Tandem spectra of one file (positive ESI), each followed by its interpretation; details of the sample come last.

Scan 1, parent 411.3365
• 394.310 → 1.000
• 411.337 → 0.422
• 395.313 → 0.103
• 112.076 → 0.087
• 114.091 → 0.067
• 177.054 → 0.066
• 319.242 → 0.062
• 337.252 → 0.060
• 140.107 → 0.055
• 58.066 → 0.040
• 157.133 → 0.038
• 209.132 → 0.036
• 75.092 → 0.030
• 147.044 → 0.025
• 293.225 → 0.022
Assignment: Best formula C27H42N2O as [M+H]+; not identified further. Retention 223 s.
Peak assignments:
- 411.337 = precursor
- 394.310 = C27H40NO+ (NH3 lost)
- 337.252 = C24H33O+ (C3H10N2 lost)
- 319.242 = C24H31+ (C3H12N2O lost)
- 140.107 = C8H14NO+
- 114.091 = C6H12NO+
- 112.076 = C6H10NO+

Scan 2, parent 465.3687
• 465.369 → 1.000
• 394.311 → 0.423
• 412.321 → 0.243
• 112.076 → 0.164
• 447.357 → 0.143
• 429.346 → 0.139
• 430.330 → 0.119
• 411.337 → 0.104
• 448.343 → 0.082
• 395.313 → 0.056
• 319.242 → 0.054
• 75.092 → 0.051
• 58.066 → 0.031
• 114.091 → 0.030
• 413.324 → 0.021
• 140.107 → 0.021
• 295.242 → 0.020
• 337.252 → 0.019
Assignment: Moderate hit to 1,3-diaminopropane-CA, CC(CCC(=O)NCCCN)C1CCC2C3C(O)CC4CC(O)CCC4(C)C3CC(O)C12C; C27H48N2O4 as [M+H]+. The formula is firmer than the structure. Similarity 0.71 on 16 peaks. Retention 243 s.
Peak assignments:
- 465.369 = precursor
- 448.343 = C27H46NO4+ (NH3 lost)
- 430.330 = C27H44NO3+ (H2O + NH3 lost)
- 412.321 = C27H42NO2+ (2 H2O + NH3 lost)
- 411.337 = C27H43N2O+ (3 H2O lost)
- 394.311 = C27H40NO+ (H9NO3 lost)
- 337.252 = C24H33O+
- 319.242 = C24H31+
- 140.107 = C8H14NO+
- 114.091 = C6H12NO+
- 112.076 = C6H10NO+
- 75.092 = C3H11N2+
- 58.066 = C3H8N+

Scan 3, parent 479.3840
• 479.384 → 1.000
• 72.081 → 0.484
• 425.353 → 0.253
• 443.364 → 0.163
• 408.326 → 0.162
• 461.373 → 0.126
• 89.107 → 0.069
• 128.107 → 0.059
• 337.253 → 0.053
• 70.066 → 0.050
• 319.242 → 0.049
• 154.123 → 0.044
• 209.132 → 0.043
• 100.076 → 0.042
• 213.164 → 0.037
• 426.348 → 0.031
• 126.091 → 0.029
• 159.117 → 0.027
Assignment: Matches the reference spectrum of Putrescine-CA. Formula C28H50N2O4, ion [M+H]+, structure CC(CCC(=O)NCCCCN)C1CCC2C3C(O)CC4CC(O)CCC4(C)C3CC(O)C12C. Retention 244 s.
Peak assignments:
- 479.384 = precursor
- 461.373 = C28H49N2O3+ (H2O lost)
- 443.364 = C28H47N2O2+ (2 H2O lost)
- 425.353 = C28H45N2O+ (3 H2O lost)
- 408.326 = C28H42NO+ (H9NO3 lost)
- 213.164 = C16H21+
- 209.132 = C16H17+
- 159.117 = C12H15+
- 154.123 = C9H16NO+
- 128.107 = C7H14NO+
- 126.091 = C7H12NO+
- 100.076 = C5H10NO+
- 89.107 = C4H13N2+ (piece *NCCCCN)
- 72.081 = C4H10N+ (piece *CCCCN)

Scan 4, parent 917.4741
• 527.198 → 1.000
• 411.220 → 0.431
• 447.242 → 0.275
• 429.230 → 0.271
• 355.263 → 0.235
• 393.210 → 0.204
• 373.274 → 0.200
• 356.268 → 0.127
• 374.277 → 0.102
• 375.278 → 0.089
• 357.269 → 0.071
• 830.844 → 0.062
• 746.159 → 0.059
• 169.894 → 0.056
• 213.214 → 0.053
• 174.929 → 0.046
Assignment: Unassigned. Retention 256 s.

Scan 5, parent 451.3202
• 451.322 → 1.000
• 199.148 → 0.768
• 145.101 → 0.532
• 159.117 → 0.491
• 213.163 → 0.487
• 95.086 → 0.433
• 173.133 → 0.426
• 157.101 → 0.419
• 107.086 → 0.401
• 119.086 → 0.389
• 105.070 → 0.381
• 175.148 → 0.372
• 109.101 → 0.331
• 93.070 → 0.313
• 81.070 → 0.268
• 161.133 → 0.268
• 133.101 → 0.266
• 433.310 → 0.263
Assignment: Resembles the [M+H]+ spectrum of Betulonic acid (C=C(C)C1CCC2(C(=O)O)CCC3(C)C(CCC4C5(C)CCC(=O)C(C)(C)C5CCC43C)C12, m/z 455.3520); the precursor differs by -H4. (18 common, 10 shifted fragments) Likely C30H42O3, observed as [M+H]+. Treat the relationship as a lead only. Retention 268 s.
Peak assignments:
- 451.322 = precursor
- 433.310 = C30H41O2+ (H2O lost)
- 213.163 = C16H21+
- 199.148 = C15H19+
- 175.148 = C13H19+
- 173.133 = C13H17+
- 161.133 = C12H17+
- 159.117 = C12H15+
- 157.101 = C12H13+
- 145.101 = C11H13+
- 133.101 = C10H13+
- 119.086 = C9H11+
- 109.101 = C8H13+
- 107.086 = C8H11+
- 105.070 = C8H9+
- 95.086 = C7H11+
- 93.070 = C7H9+
- 81.070 = C6H9+

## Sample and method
Organism or sample type: Mus musculus
Instrument: Q Exactive
Preparation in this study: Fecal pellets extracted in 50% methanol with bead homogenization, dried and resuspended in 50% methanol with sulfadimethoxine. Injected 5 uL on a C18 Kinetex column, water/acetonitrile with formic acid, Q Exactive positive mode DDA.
This injection: setting: normal light:dark cycle; social defeat: SHC; material: feces; latitude and longitude as deposited: 40.10 N, 107.25 W; time: day 48; strain: C57BL/6N; method: C18 reverse phase, positive mode, Q Exactive; treatment: heat-killed Mycobacterium vaccae immunization (vs vehicle)
Data set: ONR Primary - Stool
Repository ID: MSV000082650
